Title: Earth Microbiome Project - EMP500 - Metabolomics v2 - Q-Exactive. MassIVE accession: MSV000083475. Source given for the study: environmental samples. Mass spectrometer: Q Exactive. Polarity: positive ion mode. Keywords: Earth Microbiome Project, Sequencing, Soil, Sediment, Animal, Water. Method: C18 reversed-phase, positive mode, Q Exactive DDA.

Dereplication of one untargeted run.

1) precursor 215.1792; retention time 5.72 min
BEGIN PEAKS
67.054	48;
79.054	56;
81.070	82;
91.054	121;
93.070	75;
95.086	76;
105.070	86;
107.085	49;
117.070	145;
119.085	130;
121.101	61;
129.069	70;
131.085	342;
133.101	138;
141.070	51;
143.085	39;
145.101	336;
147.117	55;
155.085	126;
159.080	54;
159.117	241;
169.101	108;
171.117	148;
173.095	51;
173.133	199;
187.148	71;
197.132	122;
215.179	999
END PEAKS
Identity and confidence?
The ion is C16H23+.
Peaks:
- m/z 67.054 C5H7+
- m/z 79.054 C6H7+
- m/z 81.070 C6H9+
- m/z 91.054 C7H7+
- m/z 93.070 C7H9+
- m/z 95.086 C7H11+
- m/z 105.070 C8H9+
- m/z 107.085 C8H11+
- m/z 117.070 C9H9+
- m/z 119.085 C9H11+
- m/z 121.101 C9H13+
- m/z 129.069 C10H9+
- m/z 131.085 C10H11+
- m/z 133.101 C10H13+
- m/z 143.085 C11H11+
- m/z 145.101 C11H13+
- m/z 147.117 C11H15+
- m/z 159.117 C12H15+
- m/z 171.117 C13H15+
- m/z 173.133 C13H17+
- m/z 187.148 C14H19+
- m/z 215.179 C16H23+ precursor

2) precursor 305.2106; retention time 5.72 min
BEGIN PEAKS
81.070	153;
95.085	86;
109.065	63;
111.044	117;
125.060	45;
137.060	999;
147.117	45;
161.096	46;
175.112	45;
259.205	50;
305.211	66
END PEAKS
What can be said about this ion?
The ion is C19H29O3+.
Peaks:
- m/z 81.070 C6H9+
- m/z 95.085 C7H11+
- m/z 109.065 C7H9O+
- m/z 111.044 C6H7O2+
- m/z 125.060 C7H9O2+
- m/z 137.060 C8H9O2+
- m/z 147.117 C11H15+
- m/z 161.096 C11H13O+
- m/z 175.112 C12H15O+
- m/z 259.205 C18H27O+
- m/z 305.211 C19H29O3+ precursor

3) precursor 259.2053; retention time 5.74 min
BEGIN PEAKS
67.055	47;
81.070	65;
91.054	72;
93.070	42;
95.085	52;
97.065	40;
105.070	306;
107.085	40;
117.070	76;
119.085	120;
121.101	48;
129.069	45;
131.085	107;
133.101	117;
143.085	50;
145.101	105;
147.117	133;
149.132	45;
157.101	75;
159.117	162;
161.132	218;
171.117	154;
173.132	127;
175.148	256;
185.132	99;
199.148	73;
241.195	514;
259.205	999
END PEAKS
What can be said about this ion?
The ion is C18H27O+. Class: Fatty Acyls.
Peaks:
- m/z 67.055 C5H7+
- m/z 81.070 C6H9+
- m/z 91.054 C7H7+
- m/z 93.070 C7H9+
- m/z 95.085 C7H11+
- m/z 97.065 C6H9O+
- m/z 105.070 C8H9+
- m/z 107.085 C8H11+
- m/z 117.070 C9H9+
- m/z 119.085 C9H11+
- m/z 121.101 C9H13+
- m/z 129.069 C10H9+
- m/z 131.085 C10H11+
- m/z 133.101 C10H13+
- m/z 143.085 C11H11+
- m/z 145.101 C11H13+
- m/z 147.117 C11H15+
- m/z 149.132 C11H17+
- m/z 157.101 C12H13+
- m/z 159.117 C12H15+
- m/z 161.132 C12H17+
- m/z 171.117 C13H15+
- m/z 173.132 C13H17+
- m/z 175.148 C13H19+
- m/z 185.132 C14H17+
- m/z 199.148 C15H19+
- m/z 241.195 C18H25+
- m/z 259.205 C18H27O+ precursor

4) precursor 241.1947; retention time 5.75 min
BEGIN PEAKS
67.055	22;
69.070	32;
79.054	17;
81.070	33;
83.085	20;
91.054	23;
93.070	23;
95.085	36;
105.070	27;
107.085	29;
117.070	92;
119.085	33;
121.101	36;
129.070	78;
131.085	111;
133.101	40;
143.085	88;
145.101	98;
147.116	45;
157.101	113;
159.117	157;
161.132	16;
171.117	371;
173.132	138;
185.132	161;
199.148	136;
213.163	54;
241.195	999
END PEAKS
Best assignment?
The ion is C18H25+.
Peaks:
- m/z 67.055 C5H7+
- m/z 69.070 C5H9+
- m/z 79.054 C6H7+
- m/z 81.070 C6H9+
- m/z 83.085 C6H11+
- m/z 91.054 C7H7+
- m/z 93.070 C7H9+
- m/z 95.085 C7H11+
- m/z 105.070 C8H9+
- m/z 107.085 C8H11+
- m/z 117.070 C9H9+
- m/z 119.085 C9H11+
- m/z 121.101 C9H13+
- m/z 129.070 C10H9+
- m/z 131.085 C10H11+
- m/z 133.101 C10H13+
- m/z 143.085 C11H11+
- m/z 145.101 C11H13+
- m/z 147.116 C11H15+
- m/z 157.101 C12H13+
- m/z 159.117 C12H15+
- m/z 161.132 C12H17+
- m/z 171.117 C13H15+
- m/z 173.132 C13H17+
- m/z 185.132 C14H17+
- m/z 199.148 C15H19+
- m/z 213.163 C16H21+
- m/z 241.195 C18H25+ precursor

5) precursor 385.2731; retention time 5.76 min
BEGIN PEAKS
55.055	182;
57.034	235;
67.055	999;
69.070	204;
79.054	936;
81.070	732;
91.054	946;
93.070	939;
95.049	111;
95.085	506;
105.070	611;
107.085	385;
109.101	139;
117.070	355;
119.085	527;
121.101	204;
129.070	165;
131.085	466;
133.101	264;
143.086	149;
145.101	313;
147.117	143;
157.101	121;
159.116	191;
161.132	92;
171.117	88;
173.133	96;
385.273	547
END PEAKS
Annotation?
The ion is C25H37O3+.
Peaks:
- m/z 55.055 C4H7+
- m/z 57.034 C3H5O+
- m/z 67.055 C5H7+
- m/z 69.070 C5H9+
- m/z 79.054 C6H7+
- m/z 81.070 C6H9+
- m/z 91.054 C7H7+
- m/z 93.070 C7H9+
- m/z 95.049 C6H7O+
- m/z 95.085 C7H11+
- m/z 105.070 C8H9+
- m/z 107.085 C8H11+
- m/z 109.101 C8H13+
- m/z 117.070 C9H9+
- m/z 119.085 C9H11+
- m/z 121.101 C9H13+
- m/z 129.070 C10H9+
- m/z 131.085 C10H11+
- m/z 133.101 C10H13+
- m/z 143.086 C11H11+
- m/z 145.101 C11H13+
- m/z 147.117 C11H15+
- m/z 157.101 C12H13+
- m/z 159.116 C12H15+
- m/z 161.132 C12H17+
- m/z 171.117 C13H15+
- m/z 173.133 C13H17+
- m/z 385.273 C25H37O3+ precursor

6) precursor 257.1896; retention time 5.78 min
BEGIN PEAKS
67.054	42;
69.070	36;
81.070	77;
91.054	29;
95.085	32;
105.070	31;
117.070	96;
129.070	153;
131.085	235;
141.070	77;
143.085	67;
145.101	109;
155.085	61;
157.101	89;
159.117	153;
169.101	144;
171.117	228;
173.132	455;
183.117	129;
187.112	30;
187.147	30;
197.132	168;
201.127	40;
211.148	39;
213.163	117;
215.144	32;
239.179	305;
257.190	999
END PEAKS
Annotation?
The ion is C18H25O+.
Peaks:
- m/z 67.054 C5H7+
- m/z 69.070 C5H9+
- m/z 81.070 C6H9+
- m/z 91.054 C7H7+
- m/z 95.085 C7H11+
- m/z 105.070 C8H9+
- m/z 117.070 C9H9+
- m/z 129.070 C10H9+
- m/z 131.085 C10H11+
- m/z 141.070 C11H9+
- m/z 143.085 C11H11+
- m/z 145.101 C11H13+
- m/z 155.085 C12H11+
- m/z 157.101 C12H13+
- m/z 159.117 C12H15+
- m/z 169.101 C13H13+
- m/z 171.117 C13H15+
- m/z 173.132 C13H17+
- m/z 183.117 C14H15+
- m/z 187.112 C13H15O+
- m/z 187.147 C14H19+
- m/z 197.132 C15H17+
- m/z 201.127 C14H17O+
- m/z 211.148 C16H19+
- m/z 213.163 C16H21+
- m/z 239.179 C18H23+
- m/z 257.190 C18H25O+ precursor

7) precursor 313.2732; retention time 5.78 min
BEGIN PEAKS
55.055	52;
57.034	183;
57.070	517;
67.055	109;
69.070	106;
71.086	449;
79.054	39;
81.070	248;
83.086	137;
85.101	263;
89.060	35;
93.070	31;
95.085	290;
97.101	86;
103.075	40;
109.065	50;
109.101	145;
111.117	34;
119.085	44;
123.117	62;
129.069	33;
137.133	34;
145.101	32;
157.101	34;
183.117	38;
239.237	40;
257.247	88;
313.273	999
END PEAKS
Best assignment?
The ion is C19H37O3+. Class: Glycerolipids. May be an in-source fragment.
Peaks:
- m/z 55.055 C4H7+
- m/z 57.034 C3H5O+
- m/z 57.070 C4H9+
- m/z 67.055 C5H7+
- m/z 69.070 C5H9+
- m/z 71.086 C5H11+
- m/z 79.054 C6H7+
- m/z 81.070 C6H9+
- m/z 83.086 C6H11+
- m/z 85.101 C6H13+
- m/z 93.070 C7H9+
- m/z 95.085 C7H11+
- m/z 97.101 C7H13+
- m/z 103.075 C5H11O2+
- m/z 109.065 C7H9O+
- m/z 109.101 C8H13+
- m/z 111.117 C8H15+
- m/z 119.085 C9H11+
- m/z 123.117 C9H15+
- m/z 137.133 C10H17+
- m/z 145.101 C11H13+
- m/z 239.237 C16H31O+
- m/z 257.247 C16H33O2+
- m/z 313.273 C19H37O3+ precursor

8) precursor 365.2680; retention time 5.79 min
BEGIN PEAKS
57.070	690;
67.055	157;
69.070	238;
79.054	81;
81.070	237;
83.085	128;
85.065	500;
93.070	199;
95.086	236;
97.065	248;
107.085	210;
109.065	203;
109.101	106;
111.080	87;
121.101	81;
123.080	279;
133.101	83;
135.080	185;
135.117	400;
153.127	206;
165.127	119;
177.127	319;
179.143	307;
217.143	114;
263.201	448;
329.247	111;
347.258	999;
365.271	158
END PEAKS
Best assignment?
The ion is C22H37O4+.
Peaks:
- m/z 57.070 C4H9+
- m/z 67.055 C5H7+
- m/z 69.070 C5H9+
- m/z 79.054 C6H7+
- m/z 81.070 C6H9+
- m/z 83.085 C6H11+
- m/z 85.065 C5H9O+
- m/z 93.070 C7H9+
- m/z 95.086 C7H11+
- m/z 97.065 C6H9O+
- m/z 107.085 C8H11+
- m/z 109.065 C7H9O+
- m/z 109.101 C8H13+
- m/z 111.080 C7H11O+
- m/z 121.101 C9H13+
- m/z 123.080 C8H11O+
- m/z 133.101 C10H13+
- m/z 135.080 C9H11O+
- m/z 135.117 C10H15+
- m/z 153.127 C10H17O+
- m/z 165.127 C11H17O+
- m/z 177.127 C12H17O+
- m/z 179.143 C12H19O+
- m/z 217.143 C11H21O4+
- m/z 263.201 C17H27O2+
- m/z 329.247 C22H33O2+
- m/z 347.258 C22H35O3+
- m/z 365.271 C22H37O4+ precursor

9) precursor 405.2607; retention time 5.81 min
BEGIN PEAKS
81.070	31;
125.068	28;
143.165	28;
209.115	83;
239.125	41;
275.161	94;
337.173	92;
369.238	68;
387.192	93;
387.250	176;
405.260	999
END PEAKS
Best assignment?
C22H38NaO5+; most likely C22H38O5 as [M+Na]+. No structure assigned. Class: Fatty Acyls.
Chance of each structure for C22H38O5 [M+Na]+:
- misoprostol, CCCCC(C)(O)CC=CC1C(O)CC(=O)C1CCCCCCC(=O)OC, p=0.48
- CCCCC(C)(O)CC=CC1C(O)CC(=O)C1CCCCCCC(=O)CO, p=0.04
- 15(R)-15-methyl Prostaglandin F2-alpha methyl ester, CCCCCC(C)(O)C=CC1C(O)CC(O)C1CC=CCCCC(=O)OC, p=0.04
- 16,16-dimethyl Prostaglandin E1, CCCCC(C)(C)C(O)C=CC1C(O)CC(=O)C1CCCCCCC(=O)O, p=0.04
- CCCCCCC(C)(O)C=CC1C(O)CC(=O)C1CCCCCCC(=O)O, p=0.03
- none of these, p=0.37
Peaks:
- m/z 81.070 C6H9+
- m/z 209.115 C10H18NaO3+
- m/z 239.125 C11H20NaO4+
- m/z 275.161 C15H24NaO3+
- m/z 387.250 C22H36NaO4+
- m/z 405.260 C22H38NaO5+ precursor

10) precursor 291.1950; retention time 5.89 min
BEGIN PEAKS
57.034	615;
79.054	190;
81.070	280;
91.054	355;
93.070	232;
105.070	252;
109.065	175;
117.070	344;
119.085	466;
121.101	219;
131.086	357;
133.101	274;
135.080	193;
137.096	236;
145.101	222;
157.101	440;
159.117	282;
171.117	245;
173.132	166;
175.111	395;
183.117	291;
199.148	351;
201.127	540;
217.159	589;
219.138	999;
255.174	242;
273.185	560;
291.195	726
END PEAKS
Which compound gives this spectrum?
The ion is C18H27O3+.
Peaks:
- m/z 57.034 C3H5O+
- m/z 79.054 C6H7+
- m/z 81.070 C6H9+
- m/z 91.054 C7H7+
- m/z 93.070 C7H9+
- m/z 105.070 C8H9+
- m/z 109.065 C7H9O+
- m/z 117.070 C9H9+
- m/z 119.085 C9H11+
- m/z 121.101 C9H13+
- m/z 131.086 C10H11+
- m/z 133.101 C10H13+
- m/z 135.080 C9H11O+
- m/z 137.096 C9H13O+
- m/z 145.101 C11H13+
- m/z 157.101 C12H13+
- m/z 159.117 C12H15+
- m/z 171.117 C13H15+
- m/z 173.132 C13H17+
- m/z 175.111 C12H15O+
- m/z 199.148 C15H19+
- m/z 201.127 C14H17O+
- m/z 217.159 C15H21O+
- m/z 219.138 C14H19O2+
- m/z 255.174 C18H23O+
- m/z 273.185 C18H25O2+
- m/z 291.195 C18H27O3+ precursor

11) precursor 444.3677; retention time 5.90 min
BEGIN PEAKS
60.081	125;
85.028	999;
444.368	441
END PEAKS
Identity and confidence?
Fragments are those of a acylcarnitine. Mass fits CAR 18:0;O, C25H49NO5, as [M+H]+.
Peaks:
- m/z 60.081 C3H10N+
- m/z 85.028 C4H5O2+
- m/z 444.368 C25H50NO5+ precursor

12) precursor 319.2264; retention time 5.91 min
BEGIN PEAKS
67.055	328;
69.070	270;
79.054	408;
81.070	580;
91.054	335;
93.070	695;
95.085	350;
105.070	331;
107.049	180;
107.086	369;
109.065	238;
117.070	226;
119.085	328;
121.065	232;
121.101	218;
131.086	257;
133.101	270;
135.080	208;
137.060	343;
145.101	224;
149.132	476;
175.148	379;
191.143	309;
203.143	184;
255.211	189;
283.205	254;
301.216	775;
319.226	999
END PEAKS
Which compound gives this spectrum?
The ion is C20H31O3+.
Peaks:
- m/z 67.055 C5H7+
- m/z 69.070 C5H9+
- m/z 79.054 C6H7+
- m/z 81.070 C6H9+
- m/z 91.054 C7H7+
- m/z 93.070 C7H9+
- m/z 95.085 C7H11+
- m/z 105.070 C8H9+
- m/z 107.049 C7H7O+
- m/z 107.086 C8H11+
- m/z 109.065 C7H9O+
- m/z 117.070 C9H9+
- m/z 119.085 C9H11+
- m/z 121.065 C8H9O+
- m/z 121.101 C9H13+
- m/z 131.086 C10H11+
- m/z 133.101 C10H13+
- m/z 135.080 C9H11O+
- m/z 137.060 C8H9O2+
- m/z 145.101 C11H13+
- m/z 149.132 C11H17+
- m/z 175.148 C13H19+
- m/z 191.143 C13H19O+
- m/z 203.143 C14H19O+
- m/z 255.211 C19H27+
- m/z 283.205 C20H27O+
- m/z 301.216 C20H29O2+
- m/z 319.226 C20H31O3+ precursor

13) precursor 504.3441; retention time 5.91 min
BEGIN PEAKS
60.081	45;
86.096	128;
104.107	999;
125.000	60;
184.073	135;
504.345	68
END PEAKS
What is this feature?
C26H51NO6P+; most likely C26H50NO6P as [M+H]+. No structure assigned. Class: Glycerophospholipids.
Peaks:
- m/z 60.081 C3H10N+
- m/z 86.096 C5H12N+
- m/z 104.107 C5H14NO+
- m/z 125.000 C2H6O4P+
- m/z 184.073 C5H15NO4P+
- m/z 504.345 C26H51NO6P+ precursor

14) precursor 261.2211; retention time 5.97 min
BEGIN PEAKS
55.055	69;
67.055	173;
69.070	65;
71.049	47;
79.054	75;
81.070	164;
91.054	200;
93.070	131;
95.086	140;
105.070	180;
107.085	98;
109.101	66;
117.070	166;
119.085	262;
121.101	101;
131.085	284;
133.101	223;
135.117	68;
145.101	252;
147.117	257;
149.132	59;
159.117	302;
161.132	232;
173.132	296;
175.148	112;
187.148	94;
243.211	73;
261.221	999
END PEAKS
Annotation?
The ion is C18H29O+.
Peaks:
- m/z 55.055 C4H7+
- m/z 67.055 C5H7+
- m/z 69.070 C5H9+
- m/z 71.049 C4H7O+
- m/z 79.054 C6H7+
- m/z 81.070 C6H9+
- m/z 91.054 C7H7+
- m/z 93.070 C7H9+
- m/z 95.086 C7H11+
- m/z 105.070 C8H9+
- m/z 107.085 C8H11+
- m/z 109.101 C8H13+
- m/z 117.070 C9H9+
- m/z 119.085 C9H11+
- m/z 121.101 C9H13+
- m/z 131.085 C10H11+
- m/z 133.101 C10H13+
- m/z 135.117 C10H15+
- m/z 145.101 C11H13+
- m/z 147.117 C11H15+
- m/z 149.132 C11H17+
- m/z 159.117 C12H15+
- m/z 161.132 C12H17+
- m/z 173.132 C13H17+
- m/z 175.148 C13H19+
- m/z 187.148 C14H19+
- m/z 243.211 C18H27+
- m/z 261.221 C18H29O+ precursor

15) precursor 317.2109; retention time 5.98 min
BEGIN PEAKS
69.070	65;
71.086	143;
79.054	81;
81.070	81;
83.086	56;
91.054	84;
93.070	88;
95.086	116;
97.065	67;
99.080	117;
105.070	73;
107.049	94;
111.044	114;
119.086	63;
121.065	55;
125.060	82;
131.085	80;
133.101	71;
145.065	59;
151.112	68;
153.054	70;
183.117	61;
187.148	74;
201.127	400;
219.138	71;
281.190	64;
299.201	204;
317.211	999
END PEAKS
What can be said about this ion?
The ion is C20H29O3+.
Chance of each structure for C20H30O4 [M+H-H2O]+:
- CCCCCC(=O)C=CC1=C(CCCCCCC(=O)O)CCC1=O, p=0.18
- 8-[5-[(E)-3-oxooct-1-enyl]furan-2-yl]octanoic acid, CCCCCC(=O)C=Cc1ccc(CCCCCCCC(=O)O)o1, p=0.07
- none of these, p=0.75
Peaks:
- m/z 69.070 C5H9+
- m/z 71.086 C5H11+
- m/z 79.054 C6H7+
- m/z 81.070 C6H9+
- m/z 83.086 C6H11+
- m/z 91.054 C7H7+
- m/z 93.070 C7H9+
- m/z 95.086 C7H11+
- m/z 97.065 C6H9O+
- m/z 99.080 C6H11O+
- m/z 105.070 C8H9+
- m/z 107.049 C7H7O+
- m/z 111.044 C6H7O2+
- m/z 119.086 C9H11+
- m/z 121.065 C8H9O+
- m/z 125.060 C7H9O2+
- m/z 131.085 C10H11+
- m/z 133.101 C10H13+
- m/z 145.065 C10H9O+
- m/z 151.112 C10H15O+
- m/z 153.054 C8H9O3+
- m/z 183.117 C14H15+
- m/z 187.148 C14H19+
- m/z 201.127 C14H17O+
- m/z 219.138 C14H19O2+
- m/z 281.190 C20H25O+
- m/z 299.201 C20H27O2+
- m/z 317.211 C20H29O3+ precursor

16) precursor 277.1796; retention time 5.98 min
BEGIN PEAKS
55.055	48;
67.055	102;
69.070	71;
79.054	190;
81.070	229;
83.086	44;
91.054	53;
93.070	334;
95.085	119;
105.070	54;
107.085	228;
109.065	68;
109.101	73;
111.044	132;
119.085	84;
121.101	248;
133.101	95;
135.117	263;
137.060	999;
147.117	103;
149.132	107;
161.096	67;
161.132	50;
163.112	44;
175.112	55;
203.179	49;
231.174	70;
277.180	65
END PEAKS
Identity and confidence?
The ion is C17H25O3+.
Chance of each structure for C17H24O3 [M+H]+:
- shogaol, CCCCCC=CC(=O)CCc1ccc(O)c(OC)c1, p=0.25
- none of these, p=0.75
Peaks:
- m/z 55.055 C4H7+
- m/z 67.055 C5H7+
- m/z 69.070 C5H9+
- m/z 79.054 C6H7+
- m/z 81.070 C6H9+
- m/z 83.086 C6H11+
- m/z 91.054 C7H7+
- m/z 93.070 C7H9+
- m/z 95.085 C7H11+
- m/z 105.070 C8H9+
- m/z 107.085 C8H11+
- m/z 109.065 C7H9O+
- m/z 109.101 C8H13+
- m/z 111.044 C6H7O2+
- m/z 119.085 C9H11+
- m/z 121.101 C9H13+
- m/z 133.101 C10H13+
- m/z 135.117 C10H15+
- m/z 137.060 C8H9O2+
- m/z 147.117 C11H15+
- m/z 149.132 C11H17+
- m/z 161.096 C11H13O+
- m/z 161.132 C12H17+
- m/z 163.112 C11H15O+
- m/z 175.112 C12H15O+
- m/z 203.179 C15H23+
- m/z 231.174 C16H23O+
- m/z 277.180 C17H25O3+ precursor

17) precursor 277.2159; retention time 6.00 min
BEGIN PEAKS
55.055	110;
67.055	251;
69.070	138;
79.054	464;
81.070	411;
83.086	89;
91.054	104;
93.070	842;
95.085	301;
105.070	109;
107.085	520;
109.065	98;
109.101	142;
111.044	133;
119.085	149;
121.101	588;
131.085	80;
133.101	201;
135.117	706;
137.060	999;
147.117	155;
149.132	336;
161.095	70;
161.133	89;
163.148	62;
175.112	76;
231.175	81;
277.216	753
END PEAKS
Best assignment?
The ion is C18H29O2+. Class: Fatty Acyls.
Peaks:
- m/z 55.055 C4H7+
- m/z 67.055 C5H7+
- m/z 69.070 C5H9+
- m/z 79.054 C6H7+
- m/z 81.070 C6H9+
- m/z 83.086 C6H11+
- m/z 91.054 C7H7+
- m/z 93.070 C7H9+
- m/z 95.085 C7H11+
- m/z 105.070 C8H9+
- m/z 107.085 C8H11+
- m/z 109.065 C7H9O+
- m/z 109.101 C8H13+
- m/z 111.044 C6H7O2+
- m/z 119.085 C9H11+
- m/z 121.101 C9H13+
- m/z 131.085 C10H11+
- m/z 133.101 C10H13+
- m/z 135.117 C10H15+
- m/z 137.060 C8H9O2+
- m/z 147.117 C11H15+
- m/z 149.132 C11H17+
- m/z 161.095 C11H13O+
- m/z 161.133 C12H17+
- m/z 163.148 C12H19+
- m/z 175.112 C12H15O+
- m/z 231.175 C16H23O+
- m/z 277.216 C18H29O2+ precursor

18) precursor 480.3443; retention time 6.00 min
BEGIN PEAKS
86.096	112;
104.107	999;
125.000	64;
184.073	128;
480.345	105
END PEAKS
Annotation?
The ion is C24H51NO6P+. Class: Glycerophospholipids.
Peaks:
- m/z 86.096 C5H12N+
- m/z 104.107 C5H14NO+
- m/z 125.000 C2H6O4P+
- m/z 184.073 C5H15NO4P+
- m/z 480.345 C24H51NO6P+ precursor

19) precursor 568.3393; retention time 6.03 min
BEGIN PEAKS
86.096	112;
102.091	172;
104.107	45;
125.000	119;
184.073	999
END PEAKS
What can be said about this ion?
Fragments are those of a lysophosphatidylcholine. Mass fits LPC 22:6, C30H50NO7P, as [M+H]+.
Peaks:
- m/z 86.096 C5H12N+
- m/z 102.091 C5H12NO+
- m/z 104.107 C5H14NO+
- m/z 125.000 C2H6O4P+
- m/z 184.073 C5H15NO4P+

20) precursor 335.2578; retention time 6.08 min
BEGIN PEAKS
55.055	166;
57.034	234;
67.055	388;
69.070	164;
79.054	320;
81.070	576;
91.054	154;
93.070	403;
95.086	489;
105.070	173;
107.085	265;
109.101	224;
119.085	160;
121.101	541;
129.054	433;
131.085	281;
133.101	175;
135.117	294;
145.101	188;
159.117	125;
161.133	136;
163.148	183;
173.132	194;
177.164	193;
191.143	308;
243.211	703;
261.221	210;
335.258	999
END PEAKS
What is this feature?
The ion is C21H35O3+.
Peaks:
- m/z 55.055 C4H7+
- m/z 57.034 C3H5O+
- m/z 67.055 C5H7+
- m/z 69.070 C5H9+
- m/z 79.054 C6H7+
- m/z 81.070 C6H9+
- m/z 91.054 C7H7+
- m/z 93.070 C7H9+
- m/z 95.086 C7H11+
- m/z 105.070 C8H9+
- m/z 107.085 C8H11+
- m/z 109.101 C8H13+
- m/z 119.085 C9H11+
- m/z 121.101 C9H13+
- m/z 129.054 C6H9O3+
- m/z 131.085 C10H11+
- m/z 133.101 C10H13+
- m/z 135.117 C10H15+
- m/z 145.101 C11H13+
- m/z 159.117 C12H15+
- m/z 161.133 C12H17+
- m/z 163.148 C12H19+
- m/z 173.132 C13H17+
- m/z 177.164 C13H21+
- m/z 191.143 C13H19O+
- m/z 243.211 C18H27+
- m/z 261.221 C18H29O+
- m/z 335.258 C21H35O3+ precursor

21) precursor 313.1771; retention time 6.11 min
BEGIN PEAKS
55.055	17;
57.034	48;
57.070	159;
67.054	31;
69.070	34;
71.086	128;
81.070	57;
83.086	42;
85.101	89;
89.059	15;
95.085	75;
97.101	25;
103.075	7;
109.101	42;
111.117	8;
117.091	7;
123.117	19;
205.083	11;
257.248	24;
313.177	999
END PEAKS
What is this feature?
The ion is C18H26NaO3+. Another ion of the same compound would help confirm this.
Peaks:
- m/z 55.055 C4H7+
- m/z 57.034 C3H5O+
- m/z 57.070 C4H9+
- m/z 67.054 C5H7+
- m/z 69.070 C5H9+
- m/z 71.086 C5H11+
- m/z 81.070 C6H9+
- m/z 83.086 C6H11+
- m/z 85.101 C6H13+
- m/z 95.085 C7H11+
- m/z 97.101 C7H13+
- m/z 103.075 C5H11O2+
- m/z 109.101 C8H13+
- m/z 111.117 C8H15+
- m/z 117.091 C6H13O2+
- m/z 123.117 C9H15+
- m/z 205.083 C10H14NaO3+
- m/z 313.177 C18H26NaO3+ precursor

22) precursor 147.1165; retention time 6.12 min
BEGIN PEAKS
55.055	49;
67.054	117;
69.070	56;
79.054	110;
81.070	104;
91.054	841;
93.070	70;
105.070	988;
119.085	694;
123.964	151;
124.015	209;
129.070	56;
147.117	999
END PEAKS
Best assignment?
The ion is C11H15+.
Peaks:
- m/z 55.055 C4H7+
- m/z 67.054 C5H7+
- m/z 69.070 C5H9+
- m/z 79.054 C6H7+
- m/z 81.070 C6H9+
- m/z 91.054 C7H7+
- m/z 93.070 C7H9+
- m/z 105.070 C8H9+
- m/z 119.085 C9H11+
- m/z 147.117 C11H15+ precursor
